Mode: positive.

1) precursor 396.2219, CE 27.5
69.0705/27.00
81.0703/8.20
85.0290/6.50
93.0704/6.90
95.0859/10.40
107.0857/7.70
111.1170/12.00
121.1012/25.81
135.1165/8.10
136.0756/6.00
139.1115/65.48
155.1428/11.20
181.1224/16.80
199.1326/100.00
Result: C17H34NO9+; most likely C17H30O9 as [M+NH4]+. No structure assigned.
Annotated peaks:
m/z 69.0705 C5H9+
m/z 81.0703 C6H9+
m/z 85.0290 C4H5O2+
m/z 93.0704 C7H9+
m/z 95.0859 C7H11+
m/z 107.0857 C8H11+
m/z 111.1170 C8H15+
m/z 121.1012 C9H13+
m/z 135.1165 C10H15+
m/z 139.1115 C9H15O+
m/z 155.1428 C10H19O+
m/z 181.1224 C11H17O2+
m/z 199.1326 C11H19O3+ (loss of C6H15NO6)

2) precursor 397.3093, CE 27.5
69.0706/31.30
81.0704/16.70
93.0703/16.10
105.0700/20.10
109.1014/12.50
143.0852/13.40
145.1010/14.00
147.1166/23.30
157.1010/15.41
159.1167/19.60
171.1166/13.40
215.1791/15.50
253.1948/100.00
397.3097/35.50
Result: Ion formula C27H41O2+; adduct and structure open.
Annotated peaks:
m/z 69.0706 C5H9+
m/z 81.0704 C6H9+
m/z 93.0703 C7H9+
m/z 105.0700 C8H9+
m/z 109.1014 C8H13+
m/z 143.0852 C11H11+
m/z 145.1010 C11H13+
m/z 147.1166 C11H15+
m/z 157.1010 C12H13+
m/z 159.1167 C12H15+
m/z 171.1166 C13H15+
m/z 215.1791 C16H23+ (loss of C11H18O2)
m/z 253.1948 C19H25+ (loss of C8H16O2)
m/z 397.3097 C27H41O2+ precursor
Candidates, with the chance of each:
diosgenin, CC1CCC2(OC1)OC1CC3C4CC=C5CC(O)CCC5(C)C4CCC3(C)C1C2C as [M+H-H2O]+ 0.16
CC1CCC2(OC1)OC1CC3C4CC=C5CC=CCC5(C)C4CCC3(C)C1C2C as [M+H]+ (in silico) 0.03
Pseudodiosgenin, CC1=C(CCC(C)CO)OC2CC3C4CC=C5CC(O)CCC5(C)C4CCC3(C)C12 as [M+H-H2O]+ 0.03
other 0.78

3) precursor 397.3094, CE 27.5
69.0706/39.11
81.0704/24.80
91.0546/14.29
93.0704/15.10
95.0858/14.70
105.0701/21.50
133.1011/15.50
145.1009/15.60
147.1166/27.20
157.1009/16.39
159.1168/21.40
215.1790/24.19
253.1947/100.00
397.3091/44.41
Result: Ion formula C27H41O2+; adduct and structure open.
Annotated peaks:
m/z 69.0706 C5H9+
m/z 81.0704 C6H9+
m/z 91.0546 C7H7+
m/z 93.0704 C7H9+
m/z 95.0858 C7H11+
m/z 105.0701 C8H9+
m/z 133.1011 C10H13+
m/z 145.1009 C11H13+
m/z 147.1166 C11H15+
m/z 157.1009 C12H13+
m/z 159.1168 C12H15+
m/z 215.1790 C16H23+ (loss of C11H18O2)
m/z 253.1947 C19H25+ (loss of C8H16O2)
m/z 397.3091 C27H41O2+ precursor
Candidates, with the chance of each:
diosgenin, CC1CCC2(OC1)OC1CC3C4CC=C5CC(O)CCC5(C)C4CCC3(C)C1C2C as [M+H-H2O]+ 0.16
CC1CCC2(OC1)OC1CC3C4CC=C5CC=CCC5(C)C4CCC3(C)C1C2C as [M+H]+ (in silico) 0.03
Pseudodiosgenin, CC1=C(CCC(C)CO)OC2CC3C4CC=C5CC(O)CCC5(C)C4CCC3(C)C12 as [M+H-H2O]+ 0.03
other 0.78

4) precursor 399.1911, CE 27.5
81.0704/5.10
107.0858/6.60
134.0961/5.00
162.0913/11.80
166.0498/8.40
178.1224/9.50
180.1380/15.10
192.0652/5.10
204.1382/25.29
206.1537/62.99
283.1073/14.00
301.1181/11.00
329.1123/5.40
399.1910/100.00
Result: Ion formula C22H27N2O5+; adduct and structure open.
Annotated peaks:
m/z 81.0704 C6H9+
m/z 107.0858 C8H11+
m/z 134.0961 C9H12N+
m/z 162.0913 C10H12NO+
m/z 166.0498 C8H8NO3+
m/z 178.1224 C11H16NO+
m/z 180.1380 C11H18NO+
m/z 192.0652 C10H10NO3+
m/z 204.1382 C13H18NO+ (loss of C9H9NO4)
m/z 206.1537 C13H20NO+ (loss of C9H7NO4)
m/z 283.1073 C16H15N2O3+ (loss of C6H12O2)
m/z 301.1181 C16H17N2O4+ (loss of C6H10O)
m/z 329.1123 C17H17N2O5+ (loss of C5H10)
m/z 399.1910 C22H27N2O5+ precursor

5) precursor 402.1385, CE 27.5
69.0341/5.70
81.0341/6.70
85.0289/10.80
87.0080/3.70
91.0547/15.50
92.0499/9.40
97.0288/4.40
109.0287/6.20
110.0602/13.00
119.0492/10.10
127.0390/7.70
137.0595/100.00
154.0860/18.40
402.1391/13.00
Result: Formula C17H20O10 ([M+NH4]+), rings plus double bonds: 8. No structure assigned.
Annotated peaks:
m/z 69.0341 C4H5O+
m/z 81.0341 C5H5O+
m/z 85.0289 C4H5O2+
m/z 91.0547 C7H7+
m/z 97.0288 C5H5O2+
m/z 109.0287 C6H5O2+
m/z 119.0492 C8H7O+
m/z 127.0390 C6H7O3+
m/z 137.0595 C8H9O2+
m/z 154.0860 C8H12NO2+
m/z 402.1391 C17H24NO10+ precursor

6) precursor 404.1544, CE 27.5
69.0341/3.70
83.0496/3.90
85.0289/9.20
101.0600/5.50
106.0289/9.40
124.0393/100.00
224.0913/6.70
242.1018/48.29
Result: Ion formula C17H26NO10+; adduct and structure open.
Annotated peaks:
m/z 85.0289 C4H5O2+
m/z 101.0600 C5H9O2+
m/z 106.0289 C6H4NO+
m/z 124.0393 C6H6NO2+
m/z 224.0913 C11H14NO4+ (loss of C6H12O6)
m/z 242.1018 C11H16NO5+ (loss of C6H10O5)

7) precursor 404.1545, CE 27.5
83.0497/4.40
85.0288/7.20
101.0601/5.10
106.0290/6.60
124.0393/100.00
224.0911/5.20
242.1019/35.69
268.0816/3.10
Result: Ion formula C17H26NO10+; adduct and structure open.
Annotated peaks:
m/z 83.0497 C5H7O+
m/z 85.0288 C4H5O2+
m/z 101.0601 C5H9O2+
m/z 106.0290 C6H4NO+
m/z 124.0393 C6H6NO2+
m/z 224.0911 C11H14NO4+ (loss of C6H12O6)
m/z 242.1019 C11H16NO5+ (loss of C6H10O5)

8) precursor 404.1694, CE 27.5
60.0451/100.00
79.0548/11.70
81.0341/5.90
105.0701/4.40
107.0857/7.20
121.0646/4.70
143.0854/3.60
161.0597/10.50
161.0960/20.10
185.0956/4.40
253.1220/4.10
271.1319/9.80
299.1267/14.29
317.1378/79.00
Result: C21H26NO7+; most likely C21H25NO7 as [M+H]+. No structure assigned. Likely class: Carboxylic acids and derivatives.
Annotated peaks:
m/z 60.0451 C2H6NO+
m/z 79.0548 C6H7+
m/z 81.0341 C5H5O+
m/z 105.0701 C8H9+
m/z 107.0857 C8H11+
m/z 121.0646 C8H9O+
m/z 161.0597 C10H9O2+
m/z 161.0960 C11H13O+
m/z 185.0956 C13H13O+
m/z 253.1220 C17H17O2+ (loss of C4H9NO5)
m/z 271.1319 C17H19O3+ (loss of C4H7NO4)
m/z 299.1267 C18H19O4+ (loss of C3H7NO3)
m/z 317.1378 C18H21O5+ (loss of C3H5NO2)

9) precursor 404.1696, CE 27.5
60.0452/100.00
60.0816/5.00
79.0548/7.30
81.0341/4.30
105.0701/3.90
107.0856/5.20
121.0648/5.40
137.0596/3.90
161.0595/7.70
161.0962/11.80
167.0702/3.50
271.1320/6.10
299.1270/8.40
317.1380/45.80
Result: C21H26NO7+; most likely C21H25NO7 as [M+H]+. No structure assigned. Likely class: Carboxylic acids and derivatives.
Annotated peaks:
m/z 60.0452 C2H6NO+
m/z 60.0816 C3H10N+
m/z 79.0548 C6H7+
m/z 81.0341 C5H5O+
m/z 107.0856 C8H11+
m/z 121.0648 C8H9O+
m/z 161.0595 C10H9O2+
m/z 161.0962 C11H13O+
m/z 271.1320 C17H19O3+ (loss of C4H7NO4)
m/z 299.1270 C18H19O4+ (loss of C3H7NO3)
m/z 317.1380 C18H21O5+ (loss of C3H5NO2)

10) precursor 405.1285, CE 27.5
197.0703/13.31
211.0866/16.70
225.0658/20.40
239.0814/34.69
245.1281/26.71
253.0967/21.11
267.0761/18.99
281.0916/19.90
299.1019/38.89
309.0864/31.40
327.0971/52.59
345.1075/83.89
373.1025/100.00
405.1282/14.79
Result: C19H21N2O8+; most likely C19H20N2O8 as [M+H]+. No structure assigned.
Annotated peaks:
m/z 197.0703 C12H9N2O+
m/z 211.0866 C13H11N2O+ (loss of C6H10O7)
m/z 225.0658 C13H9N2O2+ (loss of C6H12O6)
m/z 239.0814 C14H11N2O2+ (loss of C5H10O6)
m/z 245.1281 C14H17N2O2+ (loss of C5H4O6)
m/z 253.0967 C15H13N2O2+ (loss of C4H8O6)
m/z 267.0761 C15H11N2O3+ (loss of C4H10O5)
m/z 281.0916 C16H13N2O3+ (loss of C3H8O5)
m/z 299.1019 C16H15N2O4+ (loss of C3H6O4)
m/z 309.0864 C17H13N2O4+ (loss of C2H8O4)
m/z 327.0971 C17H15N2O5+ (loss of C2H6O3)
m/z 345.1075 C17H17N2O6+ (loss of C2H4O2)
m/z 373.1025 C18H17N2O7+ (loss of CH4O)
m/z 405.1282 C19H21N2O8+ precursor

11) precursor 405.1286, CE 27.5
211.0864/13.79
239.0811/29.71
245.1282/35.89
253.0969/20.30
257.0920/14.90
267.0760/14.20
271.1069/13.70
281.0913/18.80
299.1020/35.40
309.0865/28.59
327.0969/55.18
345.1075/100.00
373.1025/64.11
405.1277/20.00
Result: C19H21N2O8+; most likely C19H20N2O8 as [M+H]+. No structure assigned.
Annotated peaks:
m/z 211.0864 C13H11N2O+ (loss of C6H10O7)
m/z 239.0811 C14H11N2O2+ (loss of C5H10O6)
m/z 245.1282 C14H17N2O2+ (loss of C5H4O6)
m/z 253.0969 C15H13N2O2+ (loss of C4H8O6)
m/z 257.0920 C14H13N2O3+ (loss of C5H8O5)
m/z 267.0760 C15H11N2O3+ (loss of C4H10O5)
m/z 271.1069 C15H15N2O3+ (loss of C4H6O5)
m/z 281.0913 C16H13N2O3+ (loss of C3H8O5)
m/z 299.1020 C16H15N2O4+ (loss of C3H6O4)
m/z 309.0865 C17H13N2O4+ (loss of C2H8O4)
m/z 327.0969 C17H15N2O5+ (loss of C2H6O3)
m/z 345.1075 C17H17N2O6+ (loss of C2H4O2)
m/z 373.1025 C18H17N2O7+ (loss of CH4O)
m/z 405.1277 C19H21N2O8+ precursor

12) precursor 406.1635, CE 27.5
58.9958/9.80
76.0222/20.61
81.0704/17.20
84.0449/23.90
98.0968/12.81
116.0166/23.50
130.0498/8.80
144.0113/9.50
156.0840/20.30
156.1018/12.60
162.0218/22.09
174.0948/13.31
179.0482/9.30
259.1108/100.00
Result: C16H28N3O7S+; most likely C16H27N3O7S as [M+H]+. No structure assigned. Likely class: Carboxylic acids and derivatives.
Annotated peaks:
m/z 58.9958 C2H3S+
m/z 76.0222 C2H6NS+
m/z 81.0704 C6H9+
m/z 84.0449 C4H6NO+
m/z 98.0968 C6H12N+
m/z 116.0166 C4H6NOS+
m/z 130.0498 C5H8NO3+
m/z 144.0113 C5H6NO2S+
m/z 156.0840 C8H14NS+
m/z 156.1018 C8H14NO2+
m/z 162.0218 C5H8NO3S+
m/z 174.0948 C8H16NOS+
m/z 259.1108 C11H19N2O3S+ (loss of C5H9NO4)
Candidates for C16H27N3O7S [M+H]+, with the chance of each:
CCCC(CC=O)SCC(NC(=O)CCC(N)C(=O)O)C(=O)NCC(=O)O 0.30
other 0.70

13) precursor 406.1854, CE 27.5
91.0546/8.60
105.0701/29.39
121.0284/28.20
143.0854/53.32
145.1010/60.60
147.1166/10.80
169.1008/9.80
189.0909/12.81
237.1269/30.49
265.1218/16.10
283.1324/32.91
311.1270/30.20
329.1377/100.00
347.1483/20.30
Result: C21H28NO7+; most likely C21H24O7 as [M+NH4]+. No structure assigned. Likely class: Naphthopyrans.
Annotated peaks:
m/z 91.0546 C7H7+
m/z 105.0701 C8H9+
m/z 121.0284 C7H5O2+
m/z 143.0854 C11H11+
m/z 145.1010 C11H13+
m/z 147.1166 C11H15+
m/z 169.1008 C13H13+
m/z 189.0909 C12H13O2+
m/z 237.1269 C17H17O+ (loss of C4H11NO6)
m/z 265.1218 C18H17O2+ (loss of C3H11NO5)
m/z 283.1324 C18H19O3+ (loss of C3H9NO4)
m/z 311.1270 C19H19O4+ (loss of C2H9NO3)
m/z 329.1377 C19H21O5+ (loss of C2H7NO2)
m/z 347.1483 C19H23O6+ (loss of C2H5NO)
Candidates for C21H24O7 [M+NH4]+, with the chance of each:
8-epidiosbulbin E acetate, CC(=O)OC1CC2C(=O)OC(c3ccoc3)CC2(C)C2CC3CC(C(=O)O3)C12 0.31
COC(=O)C1(C)CCCC2C1CC1OC(=O)C23CC(c2ccoc2)OC(=O)C13 0.05
other 0.64

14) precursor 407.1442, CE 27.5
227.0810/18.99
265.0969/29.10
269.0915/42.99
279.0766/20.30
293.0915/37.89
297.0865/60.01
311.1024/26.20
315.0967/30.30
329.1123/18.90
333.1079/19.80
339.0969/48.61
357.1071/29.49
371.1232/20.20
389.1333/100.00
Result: C19H23N2O8+; most likely C19H22N2O8 as [M+H]+. No structure assigned.
Annotated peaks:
m/z 227.0810 C13H11N2O2+ (loss of C6H12O6)
m/z 265.0969 C16H13N2O2+ (loss of C3H10O6)
m/z 269.0915 C15H13N2O3+ (loss of C4H10O5)
m/z 279.0766 C16H11N2O3+ (loss of C3H12O5)
m/z 293.0915 C17H13N2O3+ (loss of C2H10O5)
m/z 297.0865 C16H13N2O4+ (loss of C3H10O4)
m/z 311.1024 C17H15N2O4+ (loss of C2H8O4)
m/z 315.0967 C16H15N2O5+ (loss of C3H8O3)
m/z 329.1123 C17H17N2O5+ (loss of C2H6O3)
m/z 333.1079 C16H17N2O6+ (loss of C3H6O2)
m/z 339.0969 C18H15N2O5+ (loss of CH8O3)
m/z 357.1071 C18H17N2O6+ (loss of CH6O2)
m/z 371.1232 C19H19N2O6+ (loss of 2 H2O)
m/z 389.1333 C19H21N2O7+ (loss of H2O)

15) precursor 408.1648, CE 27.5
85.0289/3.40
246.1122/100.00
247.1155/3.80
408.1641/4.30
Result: C20H26NO8+; most likely C20H25NO8 as [M+H]+. No structure assigned.
Annotated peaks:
m/z 246.1122 C14H16NO3+ (loss of C6H10O5)
m/z 408.1641 C20H26NO8+ precursor

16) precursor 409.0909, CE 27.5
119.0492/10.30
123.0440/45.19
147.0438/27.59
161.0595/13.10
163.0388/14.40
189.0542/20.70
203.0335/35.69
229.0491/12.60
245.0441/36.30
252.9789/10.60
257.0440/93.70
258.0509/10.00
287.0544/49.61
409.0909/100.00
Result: The ion is best explained as C22H17O8+.
Annotated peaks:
m/z 119.0492 C8H7O+
m/z 123.0440 C7H7O2+
m/z 147.0438 C9H7O2+
m/z 161.0595 C10H9O2+
m/z 163.0388 C9H7O3+
m/z 189.0542 C11H9O3+
m/z 203.0335 C11H7O4+
m/z 229.0491 C13H9O4+ (loss of C9H8O4)
m/z 245.0441 C13H9O5+ (loss of C9H8O3)
m/z 257.0440 C14H9O5+ (loss of C8H8O3)
m/z 287.0544 C15H11O6+ (loss of C7H6O2)
m/z 409.0909 C22H17O8+ precursor

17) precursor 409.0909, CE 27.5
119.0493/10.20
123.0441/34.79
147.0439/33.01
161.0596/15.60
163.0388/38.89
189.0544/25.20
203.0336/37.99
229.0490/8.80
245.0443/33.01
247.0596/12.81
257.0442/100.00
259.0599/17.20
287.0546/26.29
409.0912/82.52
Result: Ion formula C22H17O8+; adduct and structure open. Likely class: Flavonoids.
Annotated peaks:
m/z 119.0493 C8H7O+
m/z 123.0441 C7H7O2+
m/z 147.0439 C9H7O2+
m/z 161.0596 C10H9O2+
m/z 163.0388 C9H7O3+
m/z 189.0544 C11H9O3+
m/z 203.0336 C11H7O4+
m/z 229.0490 C13H9O4+ (loss of C9H8O4)
m/z 245.0443 C13H9O5+ (loss of C9H8O3)
m/z 247.0596 C13H11O5+ (loss of C9H6O3)
m/z 257.0442 C14H9O5+ (loss of C8H8O3)
m/z 259.0599 C14H11O5+ (loss of C8H6O3)
m/z 287.0546 C15H11O6+ (loss of C7H6O2)
m/z 409.0912 C22H17O8+ precursor

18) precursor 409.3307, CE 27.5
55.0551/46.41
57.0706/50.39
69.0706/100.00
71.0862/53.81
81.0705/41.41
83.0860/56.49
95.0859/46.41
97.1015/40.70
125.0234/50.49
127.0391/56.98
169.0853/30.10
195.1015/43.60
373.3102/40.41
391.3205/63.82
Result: Ion formula C25H45O4+; adduct and structure open.
Annotated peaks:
m/z 55.0551 C4H7+
m/z 57.0706 C4H9+
m/z 69.0706 C5H9+
m/z 71.0862 C5H11+
m/z 81.0705 C6H9+
m/z 83.0860 C6H11+
m/z 95.0859 C7H11+
m/z 97.1015 C7H13+
m/z 125.0234 C6H5O3+
m/z 127.0391 C6H7O3+
m/z 169.0853 C9H13O3+
m/z 195.1015 C11H15O3+
m/z 373.3102 C25H41O2+ (loss of 2 H2O)
m/z 391.3205 C25H43O3+ (loss of H2O)
Candidates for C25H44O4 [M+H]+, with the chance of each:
CCC(C)CC(C)CC(C)CC(C)C=C(C)C=C(C)CC(C)C(C(=O)O)C(=O)O 0.05
3-prop-2-enoxycarbonylhenicos-5-enoic acid, C=CCOC(=O)C(CC=CCCCCCCCCCCCCCCC)CC(=O)O 0.05
other 0.90

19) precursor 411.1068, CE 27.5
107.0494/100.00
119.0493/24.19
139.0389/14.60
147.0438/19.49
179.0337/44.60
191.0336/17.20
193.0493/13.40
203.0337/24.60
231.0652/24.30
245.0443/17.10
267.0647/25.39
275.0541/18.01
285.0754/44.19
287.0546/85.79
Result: Ion formula C22H19O8+; adduct and structure open.
Annotated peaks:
m/z 107.0494 C7H7O+
m/z 119.0493 C8H7O+
m/z 139.0389 C7H7O3+
m/z 147.0438 C9H7O2+
m/z 179.0337 C9H7O4+
m/z 191.0336 C10H7O4+
m/z 193.0493 C10H9O4+
m/z 203.0337 C11H7O4+
m/z 231.0652 C13H11O4+ (loss of C9H8O4)
m/z 245.0443 C13H9O5+ (loss of C9H10O3)
m/z 267.0647 C16H11O4+ (loss of C6H8O4)
m/z 275.0541 C14H11O6+ (loss of C8H8O2)
m/z 285.0754 C16H13O5+ (loss of C6H6O3)
m/z 287.0546 C15H11O6+ (loss of C7H8O2)

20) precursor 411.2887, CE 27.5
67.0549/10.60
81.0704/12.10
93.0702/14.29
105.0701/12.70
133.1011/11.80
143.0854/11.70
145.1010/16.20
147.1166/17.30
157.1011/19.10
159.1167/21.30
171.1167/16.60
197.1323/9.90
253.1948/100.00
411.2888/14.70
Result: Ion formula C27H39O3+; adduct and structure open.
Annotated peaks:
m/z 67.0549 C5H7+
m/z 81.0704 C6H9+
m/z 93.0702 C7H9+
m/z 105.0701 C8H9+
m/z 133.1011 C10H13+
m/z 143.0854 C11H11+
m/z 145.1010 C11H13+
m/z 147.1166 C11H15+
m/z 157.1011 C12H13+
m/z 159.1167 C12H15+
m/z 171.1167 C13H15+
m/z 197.1323 C15H17+
m/z 253.1948 C19H25+ (loss of C8H14O3)
m/z 411.2888 C27H39O3+ precursor

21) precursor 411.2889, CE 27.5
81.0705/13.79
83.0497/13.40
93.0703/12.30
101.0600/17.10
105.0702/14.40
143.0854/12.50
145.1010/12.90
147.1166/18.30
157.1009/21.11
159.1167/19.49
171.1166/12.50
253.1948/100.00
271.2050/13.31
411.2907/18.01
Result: Ion formula C27H39O3+; adduct and structure open.
Annotated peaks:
m/z 81.0705 C6H9+
m/z 83.0497 C5H7O+
m/z 93.0703 C7H9+
m/z 101.0600 C5H9O2+
m/z 105.0702 C8H9+
m/z 143.0854 C11H11+
m/z 145.1010 C11H13+
m/z 147.1166 C11H15+
m/z 157.1009 C12H13+
m/z 159.1167 C12H15+
m/z 171.1166 C13H15+
m/z 253.1948 C19H25+ (loss of C8H14O3)
m/z 271.2050 C19H27O+ (loss of C8H12O2)
m/z 411.2907 C27H39O3+ precursor

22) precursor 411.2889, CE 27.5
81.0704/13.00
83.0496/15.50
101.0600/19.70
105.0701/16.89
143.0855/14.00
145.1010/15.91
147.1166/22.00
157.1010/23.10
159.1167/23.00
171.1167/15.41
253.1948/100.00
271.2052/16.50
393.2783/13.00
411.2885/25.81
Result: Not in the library, but it fragments like diosgenin (CC1CCC2(OC1)OC1CC3C4CC=C5CC(O)CCC5(C)C4CCC3(C)C1C2C) offset by -4.0313 = -H4. That gives C27H38O3 ([M+H]+). The formula is firmer than the structure.
Annotated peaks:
m/z 81.0704 C6H9+
m/z 105.0701 C8H9+
m/z 143.0855 C11H11+
m/z 145.1010 C11H13+
m/z 147.1166 C11H15+
m/z 157.1010 C12H13+
m/z 159.1167 C12H15+
m/z 171.1167 C13H15+
m/z 253.1948 C19H25+ (loss of C8H14O3)
m/z 271.2052 C19H27O+ (loss of C8H12O2)
m/z 411.2885 C27H39O3+ precursor

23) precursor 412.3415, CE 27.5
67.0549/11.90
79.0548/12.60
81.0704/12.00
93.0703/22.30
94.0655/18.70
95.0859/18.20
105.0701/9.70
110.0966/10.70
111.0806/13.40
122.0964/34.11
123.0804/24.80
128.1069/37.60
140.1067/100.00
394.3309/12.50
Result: Ion formula C24H46NO4+; adduct and structure open.
Annotated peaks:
m/z 67.0549 C5H7+
m/z 79.0548 C6H7+
m/z 81.0704 C6H9+
m/z 93.0703 C7H9+
m/z 94.0655 C6H8N+
m/z 95.0859 C7H11+
m/z 105.0701 C8H9+
m/z 110.0966 C7H12N+
m/z 111.0806 C7H11O+
m/z 122.0964 C8H12N+
m/z 123.0804 C8H11O+
m/z 128.1069 C7H14NO+
m/z 140.1067 C8H14NO+
m/z 394.3309 C24H44NO3+ (loss of H2O)

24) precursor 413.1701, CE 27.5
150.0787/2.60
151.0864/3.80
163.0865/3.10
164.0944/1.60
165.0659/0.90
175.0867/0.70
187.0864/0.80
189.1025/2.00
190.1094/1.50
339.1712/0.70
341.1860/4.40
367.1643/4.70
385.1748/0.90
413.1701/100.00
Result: C22H25N2O6+; most likely C22H24N2O6 as [M+H]+. No structure assigned.
Annotated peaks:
m/z 150.0787 C8H10N2O+•
m/z 151.0864 C8H11N2O+
m/z 163.0865 C9H11N2O+
m/z 164.0944 C9H12N2O+•
m/z 165.0659 C8H9N2O2+
m/z 175.0867 C10H11N2O+
m/z 187.0864 C11H11N2O+
m/z 189.1025 C11H13N2O+
m/z 190.1094 C11H14N2O+•
m/z 339.1712 C20H23N2O3+ (loss of C2H2O3)
m/z 341.1860 C20H25N2O3+ (loss of C2O3)
m/z 367.1643 C21H23N2O4+ (loss of CH2O2)
m/z 385.1748 C21H25N2O5+ (loss of CO)
m/z 413.1701 C22H25N2O6+ precursor

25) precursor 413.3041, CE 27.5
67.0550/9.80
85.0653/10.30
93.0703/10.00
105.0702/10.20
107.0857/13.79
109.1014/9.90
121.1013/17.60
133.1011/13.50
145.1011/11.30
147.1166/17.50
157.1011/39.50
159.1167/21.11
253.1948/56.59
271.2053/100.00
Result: Ion formula C27H41O3+; adduct and structure open. Likely class: Steroids and steroid derivatives.
Annotated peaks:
m/z 67.0550 C5H7+
m/z 85.0653 C5H9O+
m/z 93.0703 C7H9+
m/z 105.0702 C8H9+
m/z 107.0857 C8H11+
m/z 109.1014 C8H13+
m/z 121.1013 C9H13+
m/z 133.1011 C10H13+
m/z 145.1011 C11H13+
m/z 147.1166 C11H15+
m/z 157.1011 C12H13+
m/z 159.1167 C12H15+
m/z 253.1948 C19H25+ (loss of C8H16O3)
m/z 271.2053 C19H27O+ (loss of C8H14O2)

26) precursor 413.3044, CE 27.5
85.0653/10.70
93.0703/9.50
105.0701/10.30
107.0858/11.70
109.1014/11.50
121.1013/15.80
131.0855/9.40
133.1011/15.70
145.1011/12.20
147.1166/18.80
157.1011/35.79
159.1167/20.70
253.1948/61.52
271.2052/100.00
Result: Ion formula C27H41O3+; adduct and structure open. Likely class: Steroids and steroid derivatives.
Annotated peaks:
m/z 85.0653 C5H9O+
m/z 93.0703 C7H9+
m/z 105.0701 C8H9+
m/z 107.0858 C8H11+
m/z 109.1014 C8H13+
m/z 121.1013 C9H13+
m/z 131.0855 C10H11+
m/z 133.1011 C10H13+
m/z 145.1011 C11H13+
m/z 147.1166 C11H15+
m/z 157.1011 C12H13+
m/z 159.1167 C12H15+
m/z 253.1948 C19H25+ (loss of C8H16O3)
m/z 271.2052 C19H27O+ (loss of C8H14O2)

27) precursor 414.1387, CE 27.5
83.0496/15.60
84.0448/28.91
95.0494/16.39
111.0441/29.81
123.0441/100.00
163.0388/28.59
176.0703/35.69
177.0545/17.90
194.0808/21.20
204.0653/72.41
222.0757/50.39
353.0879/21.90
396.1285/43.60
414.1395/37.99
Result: Ion formula C18H24NO10+; adduct and structure open. Likely class: Organooxygen compounds.
Annotated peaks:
m/z 83.0496 C5H7O+
m/z 84.0448 C4H6NO+
m/z 95.0494 C6H7O+
m/z 111.0441 C6H7O2+
m/z 123.0441 C7H7O2+
m/z 163.0388 C9H7O3+
m/z 176.0703 C10H10NO2+
m/z 177.0545 C10H9O3+
m/z 194.0808 C10H12NO3+
m/z 204.0653 C11H10NO3+
m/z 222.0757 C11H12NO4+ (loss of C7H12O6)
m/z 353.0879 C16H17O9+ (loss of C2H7NO)
m/z 396.1285 C18H22NO9+ (loss of H2O)
m/z 414.1395 C18H24NO10+ precursor

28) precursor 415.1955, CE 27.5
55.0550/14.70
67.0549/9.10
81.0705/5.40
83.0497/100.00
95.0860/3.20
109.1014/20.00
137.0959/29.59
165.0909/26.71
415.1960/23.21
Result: Ion formula C20H31O9+; adduct and structure open. Likely class: Prenol lipids.
Annotated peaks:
m/z 55.0550 C4H7+
m/z 67.0549 C5H7+
m/z 81.0705 C6H9+
m/z 83.0497 C5H7O+
m/z 109.1014 C8H13+
m/z 137.0959 C9H13O+
m/z 165.0909 C10H13O2+
m/z 415.1960 C20H31O9+ precursor

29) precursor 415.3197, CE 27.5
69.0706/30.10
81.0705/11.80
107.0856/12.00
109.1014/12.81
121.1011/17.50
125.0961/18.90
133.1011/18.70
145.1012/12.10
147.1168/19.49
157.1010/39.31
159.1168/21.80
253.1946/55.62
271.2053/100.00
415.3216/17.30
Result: Level 2: diosgenin | C27H42O3 | [M+H]+ | CC1CCC2(OC1)OC1CC3C4CC=C5CC(O)CCC5(C)C4CCC3(C)C1C2C Regioisomers cannot be ruled out by MS2. Belongs to Prenol lipids.
Annotated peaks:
m/z 81.0705 C6H9+
m/z 107.0856 C8H11+
m/z 109.1014 C8H13+
m/z 121.1011 C9H13+
m/z 133.1011 C10H13+
m/z 145.1012 C11H13+
m/z 147.1168 C11H15+
m/z 157.1010 C12H13+
m/z 159.1168 C12H15+
m/z 253.1946 C19H25+ (loss of C8H18O3)
m/z 271.2053 C19H27O+ (loss of C8H16O2)
m/z 415.3216 C27H43O3+ precursor

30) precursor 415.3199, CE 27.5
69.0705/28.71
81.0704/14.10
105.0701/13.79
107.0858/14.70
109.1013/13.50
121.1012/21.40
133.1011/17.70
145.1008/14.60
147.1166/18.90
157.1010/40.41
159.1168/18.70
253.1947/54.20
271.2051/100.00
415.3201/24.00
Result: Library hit: diosgenin; C27H42O3; [M+H]+; C1CC2C(CC=C3CC(O)CCC32C)C2CC3OC4(CCC(C)CO4)C(C)C3C12C. A positional isomer or stereoisomer could give the same spectrum. Belongs to Lipids and lipid-like molecules / Prenol lipids.
Annotated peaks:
m/z 81.0704 C6H9+
m/z 105.0701 C8H9+
m/z 107.0858 C8H11+
m/z 109.1013 C8H13+
m/z 121.1012 C9H13+
m/z 133.1011 C10H13+
m/z 145.1008 C11H13+
m/z 147.1166 C11H15+
m/z 157.1010 C12H13+
m/z 159.1168 C12H15+
m/z 253.1947 C19H25+ (loss of C8H18O3)
m/z 271.2051 C19H27O+ (loss of C8H16O2)
m/z 415.3201 C27H43O3+ precursor

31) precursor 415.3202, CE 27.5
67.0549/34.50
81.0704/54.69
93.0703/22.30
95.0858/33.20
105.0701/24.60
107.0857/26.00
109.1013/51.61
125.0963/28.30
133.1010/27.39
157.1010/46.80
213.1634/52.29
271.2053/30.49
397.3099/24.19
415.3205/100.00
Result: Ion formula C27H43O3+; adduct and structure open.
Annotated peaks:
m/z 67.0549 C5H7+
m/z 81.0704 C6H9+
m/z 93.0703 C7H9+
m/z 95.0858 C7H11+
m/z 105.0701 C8H9+
m/z 107.0857 C8H11+
m/z 109.1013 C8H13+
m/z 125.0963 C8H13O+
m/z 133.1010 C10H13+
m/z 157.1010 C12H13+
m/z 213.1634 C16H21+
m/z 271.2053 C19H27O+ (loss of C8H16O2)
m/z 397.3099 C27H41O2+ (loss of H2O)
m/z 415.3205 C27H43O3+ precursor
Candidates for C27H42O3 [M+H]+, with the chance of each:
Pseudodiosgenin, CC1=C(CCC(C)CO)OC2CC3C4CC=C5CC(O)CCC5(C)C4CCC3(C)C12 0.05
CC1CCC2(OC1)OC1CC3C4CC=C5CC(O)CCC5(C)C4CCC3C1(C)C2C 0.05
other 0.90

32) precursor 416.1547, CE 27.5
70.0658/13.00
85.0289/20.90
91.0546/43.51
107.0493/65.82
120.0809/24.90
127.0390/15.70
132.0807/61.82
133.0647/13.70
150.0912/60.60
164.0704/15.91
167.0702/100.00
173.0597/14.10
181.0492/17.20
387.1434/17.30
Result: Ion formula C18H26NO10+; adduct and structure open.
Annotated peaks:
m/z 70.0658 C4H8N+
m/z 85.0289 C4H5O2+
m/z 91.0546 C7H7+
m/z 107.0493 C7H7O+
m/z 120.0809 C8H10N+
m/z 127.0390 C6H7O3+
m/z 132.0807 C9H10N+
m/z 133.0647 C9H9O+
m/z 150.0912 C9H12NO+
m/z 164.0704 C9H10NO2+
m/z 167.0702 C9H11O3+
m/z 173.0597 C11H9O2+
m/z 181.0492 C9H9O4+

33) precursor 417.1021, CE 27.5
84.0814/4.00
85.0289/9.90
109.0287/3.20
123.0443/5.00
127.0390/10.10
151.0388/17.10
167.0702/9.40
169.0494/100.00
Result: C17H21O12+; most likely C17H20O12 as [M+H]+. No structure assigned.
Annotated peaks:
m/z 85.0289 C4H5O2+
m/z 123.0443 C7H7O2+
m/z 127.0390 C6H7O3+
m/z 151.0388 C8H7O3+
m/z 167.0702 C9H11O3+
m/z 169.0494 C8H9O4+

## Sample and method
Source given for the study: Dioscorea bulbifera
Mass spectrometer: Q Exactive
Project: Reference metabolome of Dioscorea bulbifera, several tissues, redundant spectra removed
